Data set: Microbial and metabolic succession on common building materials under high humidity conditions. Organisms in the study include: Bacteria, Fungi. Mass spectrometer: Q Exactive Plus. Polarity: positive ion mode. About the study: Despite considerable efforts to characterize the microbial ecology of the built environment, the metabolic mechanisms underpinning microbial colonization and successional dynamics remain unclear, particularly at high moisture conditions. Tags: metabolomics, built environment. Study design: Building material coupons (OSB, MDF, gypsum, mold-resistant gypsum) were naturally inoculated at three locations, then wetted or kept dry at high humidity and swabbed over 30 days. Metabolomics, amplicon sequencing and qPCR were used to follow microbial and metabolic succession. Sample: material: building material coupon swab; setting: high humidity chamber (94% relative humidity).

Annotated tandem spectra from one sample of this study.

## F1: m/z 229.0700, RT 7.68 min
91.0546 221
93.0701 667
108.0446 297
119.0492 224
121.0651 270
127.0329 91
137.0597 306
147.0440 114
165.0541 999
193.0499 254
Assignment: Ion C10H13O6+, likely [M+H]+ of C10H12O6; structure open. Estimated probability 0.97.
Fragment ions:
  193.0499 C10H9O4+
  165.0541 C9H9O3+
  147.0440 C9H7O2+
  137.0597 C8H9O2+
  121.0651 C8H9O+
  119.0492 C8H7O+
  93.0701 C7H9+
  91.0546 C7H7+
Chance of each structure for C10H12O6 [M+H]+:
  6-methylcyclohexene-1,2,3-tricarboxylic acid, CC1CCC(C(=O)O)C(C(=O)O)=C1C(=O)O (0.17)
  cyclohept-4-ene-1,2,3-tricarboxylic acid, O=C(O)C1C=CCCC(C(=O)O)C1C(=O)O (0.05)
  something else (0.78)

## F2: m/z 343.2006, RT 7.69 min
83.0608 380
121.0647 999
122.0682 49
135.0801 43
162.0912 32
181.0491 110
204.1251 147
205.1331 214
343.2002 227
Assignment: Ion C20H27N2O3+, likely [M+H]+ of C20H26N2O3; structure open. Estimated probability 0.87.
Fragment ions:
  343.2002 C20H27N2O3+ (precursor)
  205.1331 C12H17N2O+
  204.1251 C12H16N2O+•
  135.0801 C9H11O+
  121.0647 C8H9O+
  83.0608 C4H7N2+

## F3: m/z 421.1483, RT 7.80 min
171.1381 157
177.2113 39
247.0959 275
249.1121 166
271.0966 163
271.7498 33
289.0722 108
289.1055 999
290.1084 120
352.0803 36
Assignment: Ion C21H25O9+, likely [M+H]+ of C21H24O9; structure open. Estimated probability 0.91.
Fragment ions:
  289.1055 C16H17O5+
  271.0966 C16H15O4+
  249.1121 C14H17O4+
  247.0959 C14H15O4+
  171.1381 C10H19O2+

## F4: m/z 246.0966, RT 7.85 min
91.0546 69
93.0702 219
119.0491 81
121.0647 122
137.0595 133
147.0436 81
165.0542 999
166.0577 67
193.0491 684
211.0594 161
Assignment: Ion C10H16NO6+, likely [M+NH4]+ of C10H12O6; structure open. Estimated probability 0.99.
Fragment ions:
  211.0594 C10H11O5+
  193.0491 C10H9O4+
  165.0542 C9H9O3+
  147.0436 C9H7O2+
  137.0595 C8H9O2+
  121.0647 C8H9O+
  119.0491 C8H7O+
  93.0702 C7H9+
  91.0546 C7H7+

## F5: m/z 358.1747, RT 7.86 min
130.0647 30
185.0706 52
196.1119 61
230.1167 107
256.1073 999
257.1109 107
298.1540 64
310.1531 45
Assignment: Ion C19H24N3O4+, likely [M+H]+ of C19H23N3O4; structure open. Estimated probability 0.90.
Fragment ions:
  310.1531 C18H20N3O2+
  298.1540 C17H20N3O2+
  256.1073 C14H14N3O2+
  230.1167 C14H16NO2+
  196.1119 C14H14N+
  185.0706 C11H9N2O+

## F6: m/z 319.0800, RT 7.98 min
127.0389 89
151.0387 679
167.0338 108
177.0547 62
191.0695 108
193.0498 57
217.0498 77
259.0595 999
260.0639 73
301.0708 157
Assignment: [M+H]+ of Octoketide 4b (C16H14O7); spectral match. Cc1cc(O)cc2c1C(=O)CC(O)(Cc1cc(=O)cc(O)o1)O2.
Fragment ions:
  301.0708 C16H13O6+
  259.0595 C14H11O5+
  217.0498 C12H9O4+
  193.0498 C10H9O4+
  191.0695 C11H11O3+
  151.0387 C8H7O3+
  127.0389 C6H7O3+

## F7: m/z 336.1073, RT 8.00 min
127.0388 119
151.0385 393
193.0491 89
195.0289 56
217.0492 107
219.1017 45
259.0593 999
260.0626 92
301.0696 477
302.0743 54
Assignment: The ion is C16H18NO7+. Estimated probability 1.00.
Fragment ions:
  301.0696 C16H13O6+
  259.0593 C14H11O5+
  219.1017 C13H15O3+
  217.0492 C12H9O4+
  195.0289 C9H7O5+
  193.0491 C10H9O4+
  151.0385 C8H7O3+
  127.0388 C6H7O3+

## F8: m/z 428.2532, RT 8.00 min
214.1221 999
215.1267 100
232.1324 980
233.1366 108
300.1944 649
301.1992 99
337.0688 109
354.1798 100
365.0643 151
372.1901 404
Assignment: Ion C24H34N3O4+, likely [M+H]+ of C24H33N3O4; structure open. Estimated probability 0.97.
Fragment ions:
  372.1901 C20H26N3O4+
  354.1798 C20H24N3O3+
  300.1944 C19H26NO2+
  232.1324 C14H18NO2+
  214.1221 C14H16NO+
Chance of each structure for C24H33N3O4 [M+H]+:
  C=CC(C)(C)c1[nH]c2c(CC(O)C(C)(C)O)cccc2c1CC1NC(=O)C(C)NC1=O (0.08)
  Rubrumazine C, C=CC(C)(C)c1[nH]c2ccc(CC(O)C(C)(C)O)cc2c1CC1NC(=O)C(C)NC1=O (0.05)
  something else (0.87)

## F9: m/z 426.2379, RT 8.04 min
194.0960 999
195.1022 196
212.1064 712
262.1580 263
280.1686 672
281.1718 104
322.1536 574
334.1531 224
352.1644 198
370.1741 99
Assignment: Ion C24H32N3O4+, likely [M+H]+ of C24H31N3O4; structure open. Estimated probability 0.98.
Fragment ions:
  370.1741 C20H24N3O4+
  352.1644 C20H22N3O3+
  322.1536 C19H20N3O2+
  280.1686 C19H22NO+
  262.1580 C19H20N+
  212.1064 C14H14NO+
  194.0960 C14H12N+

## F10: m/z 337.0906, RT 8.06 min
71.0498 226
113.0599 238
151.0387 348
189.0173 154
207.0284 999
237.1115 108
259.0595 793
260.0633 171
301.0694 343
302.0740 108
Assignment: The ion is C16H17O8+. Estimated probability 0.98.
Fragment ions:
  301.0694 C16H13O6+
  259.0595 C14H11O5+
  237.1115 C13H17O4+
  207.0284 C10H7O5+
  151.0387 C8H7O3+
  113.0599 C6H9O2+
  71.0498 C4H7O+

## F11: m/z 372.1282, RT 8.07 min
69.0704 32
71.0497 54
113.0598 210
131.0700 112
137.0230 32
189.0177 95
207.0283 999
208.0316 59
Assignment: The ion is C16H22NO9+. Estimated probability 1.00.
Fragment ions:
  207.0283 C10H7O5+
  131.0700 C6H11O3+
  113.0598 C6H9O2+
  71.0497 C4H7O+

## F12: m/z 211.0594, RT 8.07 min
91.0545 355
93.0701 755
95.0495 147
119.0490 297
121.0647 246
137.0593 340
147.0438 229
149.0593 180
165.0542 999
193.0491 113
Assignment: The ion is C10H11O5+. Estimated probability 1.00.
Fragment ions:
  193.0491 C10H9O4+
  165.0542 C9H9O3+
  149.0593 C9H9O2+
  147.0438 C9H7O2+
  137.0593 C8H9O2+
  121.0647 C8H9O+
  119.0490 C8H7O+
  95.0495 C6H7O+
  93.0701 C7H9+
  91.0545 C7H7+

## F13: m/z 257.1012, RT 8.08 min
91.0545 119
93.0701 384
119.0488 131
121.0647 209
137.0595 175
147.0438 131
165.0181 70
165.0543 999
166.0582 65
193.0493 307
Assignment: Ion C12H17O6+, likely [M+H]+ of C12H16O6; structure open. Estimated probability 0.96.
Fragment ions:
  193.0493 C10H9O4+
  165.0543 C9H9O3+
  147.0438 C9H7O2+
  137.0595 C8H9O2+
  121.0647 C8H9O+
  119.0488 C8H7O+
  93.0701 C7H9+
  91.0545 C7H7+

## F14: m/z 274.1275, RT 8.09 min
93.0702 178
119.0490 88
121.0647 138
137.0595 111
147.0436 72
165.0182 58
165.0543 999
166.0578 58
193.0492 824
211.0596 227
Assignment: Ion C12H20NO6+, likely [M+NH4]+ of C12H16O6; structure open. Estimated probability 0.98.
Fragment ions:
  211.0596 C10H11O5+
  193.0492 C10H9O4+
  165.0543 C9H9O3+
  147.0436 C9H7O2+
  137.0595 C8H9O2+
  121.0647 C8H9O+
  119.0490 C8H7O+
  93.0702 C7H9+

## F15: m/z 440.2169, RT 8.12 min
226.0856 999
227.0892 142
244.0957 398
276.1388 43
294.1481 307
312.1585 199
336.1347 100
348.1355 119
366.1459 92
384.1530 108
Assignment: The ion is C24H30N3O5+. Estimated probability 0.95.
Fragment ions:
  384.1530 C20H22N3O5+
  348.1355 C22H20O4+•
  336.1347 C19H18N3O3+
  312.1585 C19H22NO3+
  294.1481 C19H20NO2+
  276.1388 C19H18NO+
  244.0957 C14H14NO3+
  226.0856 C14H12NO2+

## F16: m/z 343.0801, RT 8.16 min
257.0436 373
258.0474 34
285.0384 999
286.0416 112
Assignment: Ion C18H15O7+, likely [M+H]+ of C18H14O7; structure open. Estimated probability 0.77.
Fragment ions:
  285.0384 C15H9O6+
  257.0436 C14H9O5+

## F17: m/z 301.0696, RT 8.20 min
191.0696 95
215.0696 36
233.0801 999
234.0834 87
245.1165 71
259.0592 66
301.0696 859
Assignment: The ion is C16H13O6+. Estimated probability 0.99.
Fragment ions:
  301.0696 C16H13O6+ (precursor)
  259.0592 C14H11O5+

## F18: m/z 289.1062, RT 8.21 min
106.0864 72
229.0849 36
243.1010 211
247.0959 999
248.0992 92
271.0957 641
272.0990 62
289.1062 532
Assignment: Ion C16H17O5+, likely [M+H]+ of C16H16O5; structure open. Estimated probability 0.97.
Fragment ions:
  289.1062 C16H17O5+ (precursor)
  271.0957 C16H15O4+
  247.0959 C14H15O4+
  243.1010 C15H15O3+
Chance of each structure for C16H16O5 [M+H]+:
  COc1cc(O)cc2cc3c(c(O)c12)C(=O)CC(C)(O)C3 (0.07)
  Torosachrysone, COc1cc(O)c2c(O)c3c(cc2c1)CC(C)(O)CC3=O (0.04)
  something else (0.89)

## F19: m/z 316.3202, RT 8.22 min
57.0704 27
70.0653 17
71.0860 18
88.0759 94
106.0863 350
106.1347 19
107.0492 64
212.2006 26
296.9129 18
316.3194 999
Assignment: The ion is C19H42NO2+. Estimated probability 1.00.
Fragment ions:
  316.3194 C19H42NO2+ (precursor)
  71.0860 C5H11+
  57.0704 C4H9+

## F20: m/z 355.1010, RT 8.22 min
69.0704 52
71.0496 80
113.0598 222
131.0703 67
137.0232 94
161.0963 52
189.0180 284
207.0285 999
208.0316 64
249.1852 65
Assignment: Ion C16H19O9+, likely [M+H]+ of C16H18O9; structure open. Estimated probability 0.96.
Fragment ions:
  207.0285 C10H7O5+
  161.0963 C11H13O+
  137.0232 C7H5O3+
  131.0703 C6H11O3+
  113.0598 C6H9O2+
  71.0496 C4H7O+
  69.0704 C5H9+

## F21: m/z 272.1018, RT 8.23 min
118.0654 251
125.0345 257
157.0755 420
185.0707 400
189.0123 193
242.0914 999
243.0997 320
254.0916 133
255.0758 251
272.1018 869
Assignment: Ion C14H14N3O3+, likely [M+H]+ of C14H13N3O3; structure open. Estimated probability 0.87.
Fragment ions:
  272.1018 C14H14N3O3+ (precursor)
  255.0758 C14H11N2O3+
  254.0916 C14H12N3O2+
  243.0997 C13H13N3O2+•
  242.0914 C13H12N3O2+
  185.0707 C11H9N2O+
  157.0755 C10H9N2+
  125.0345 C5H5N2O2+
  118.0654 C8H8N+
Chance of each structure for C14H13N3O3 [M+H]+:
  O=C1NC(CO)C(O)=NC1=Cc1c[nH]c2ccccc12 (in silico) (0.11)
  3-(2-hydroxyethylamino)-4-(1H-indol-3-yl)pyrrole-2,5-dione, O=C1NC(=O)C(c2c[nH]c3ccccc23)=C1NCCO (0.07)
  something else (0.82)

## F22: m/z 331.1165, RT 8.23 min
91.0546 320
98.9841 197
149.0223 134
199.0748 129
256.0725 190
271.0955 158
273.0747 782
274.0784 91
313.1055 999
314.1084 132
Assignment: Ion C18H19O6+, likely [M+H]+ of C18H18O6; structure open. Estimated probability 0.97.
Fragment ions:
  313.1055 C18H17O5+
  273.0747 C15H13O5+
  271.0955 C16H15O4+
  256.0725 C15H12O4+•
  199.0748 C13H11O2+
  149.0223 C8H5O3+
  91.0546 C7H7+

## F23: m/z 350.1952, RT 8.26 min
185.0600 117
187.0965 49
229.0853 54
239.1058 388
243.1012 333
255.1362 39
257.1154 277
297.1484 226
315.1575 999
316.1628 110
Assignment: Ion C19H28NO5+, likely [M+NH4]+ of C19H24O5; structure open. Estimated probability 0.99.
Fragment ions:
  315.1575 C19H23O4+
  297.1484 C19H21O3+
  239.1058 C16H15O2+
  187.0965 C9H15O4+
  185.0600 C12H9O2+

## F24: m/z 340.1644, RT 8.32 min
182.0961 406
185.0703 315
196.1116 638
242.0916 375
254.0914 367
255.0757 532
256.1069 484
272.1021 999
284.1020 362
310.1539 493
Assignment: The ion is C19H22N3O3+. Estimated probability 0.99.
Fragment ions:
  310.1539 C18H20N3O2+
  284.1020 C15H14N3O3+
  272.1021 C14H14N3O3+
  256.1069 C14H14N3O2+
  255.0757 C14H11N2O3+
  254.0914 C14H12N3O2+
  242.0916 C13H12N3O2+
  196.1116 C14H14N+
  185.0703 C11H9N2O+
  182.0961 C13H12N+

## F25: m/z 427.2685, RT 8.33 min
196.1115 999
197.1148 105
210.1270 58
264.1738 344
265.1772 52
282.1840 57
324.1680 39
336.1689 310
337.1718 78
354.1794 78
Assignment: The ion is C24H35N4O3+. This ion alone may not settle the call. Estimated probability 0.91.
Fragment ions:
  354.1794 C20H24N3O3+
  282.1840 C19H24NO+
  264.1738 C19H22N+
  210.1270 C15H16N+
  196.1115 C14H14N+

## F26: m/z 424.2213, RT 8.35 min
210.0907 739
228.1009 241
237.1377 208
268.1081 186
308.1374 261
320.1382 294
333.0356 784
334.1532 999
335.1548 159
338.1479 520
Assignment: Ion C24H30N3O4+, likely [M+H]+ of C24H29N3O4; structure open. Estimated probability 0.98.
Fragment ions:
  338.1479 C19H20N3O3+
  334.1532 C20H20N3O2+
  320.1382 C19H18N3O2+
  308.1374 C18H18N3O2+
  268.1081 C15H14N3O2+
  237.1377 C16H17N2+
  228.1009 C14H14NO2+
  210.0907 C14H12NO+

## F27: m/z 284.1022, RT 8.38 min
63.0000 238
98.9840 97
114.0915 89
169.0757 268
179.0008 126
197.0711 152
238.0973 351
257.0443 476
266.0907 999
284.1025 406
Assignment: The ion is C15H14N3O3+. Estimated probability 0.98.
Fragment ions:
  284.1025 C15H14N3O3+ (precursor)
  266.0907 C15H12N3O2+
  238.0973 C14H12N3O+
  197.0711 C12H9N2O+
  169.0757 C11H9N2+

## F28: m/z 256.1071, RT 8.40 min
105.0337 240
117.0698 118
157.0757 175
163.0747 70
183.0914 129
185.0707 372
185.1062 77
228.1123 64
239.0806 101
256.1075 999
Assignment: Ion C14H14N3O2+, likely [M+H]+ of C14H13N3O2; structure open. Estimated probability 0.88.
Fragment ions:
  256.1075 C14H14N3O2+ (precursor)
  239.0806 C14H11N2O2+
  228.1123 C13H14N3O+
  185.1062 C12H13N2+
  185.0707 C11H9N2O+
  183.0914 C12H11N2+
  163.0747 C10H11O2+
  157.0757 C10H9N2+
  117.0698 C9H9+
  105.0337 C7H5O+
Chance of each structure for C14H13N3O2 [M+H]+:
  3-(1H-indol-3-ylmethylidene)-6-methylpiperazine-2,5-dione, CC1NC(=O)C(=Cc2c[nH]c3ccccc23)NC1=O (0.49)
  something else (0.51)

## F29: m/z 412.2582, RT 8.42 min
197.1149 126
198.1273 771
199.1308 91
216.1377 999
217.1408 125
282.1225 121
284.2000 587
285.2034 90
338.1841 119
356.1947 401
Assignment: Ion C24H34N3O3+, likely [M+H]+ of C24H33N3O3; structure open. Class: Carboxylic acids and derivatives. Estimated probability 0.99.
Fragment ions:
  356.1947 C20H26N3O3+
  338.1841 C20H24N3O2+
  284.2000 C19H26NO+
  282.1225 C16H16N3O2+
  216.1377 C14H18NO+
  198.1273 C14H16N+
  197.1149 C9H15N3O2+•

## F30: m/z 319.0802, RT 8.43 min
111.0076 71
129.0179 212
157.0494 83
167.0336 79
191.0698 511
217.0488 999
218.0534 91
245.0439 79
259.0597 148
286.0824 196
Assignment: Best ion formula, uncertain: C16H15O7+. Estimated probability 0.51.
Fragment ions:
  259.0597 C14H11O5+
  245.0439 C13H9O5+
  217.0488 C12H9O4+
  191.0698 C11H11O3+
  167.0336 C8H7O4+
  157.0494 C7H9O4+
  129.0179 C5H5O4+
  111.0076 C5H3O3+
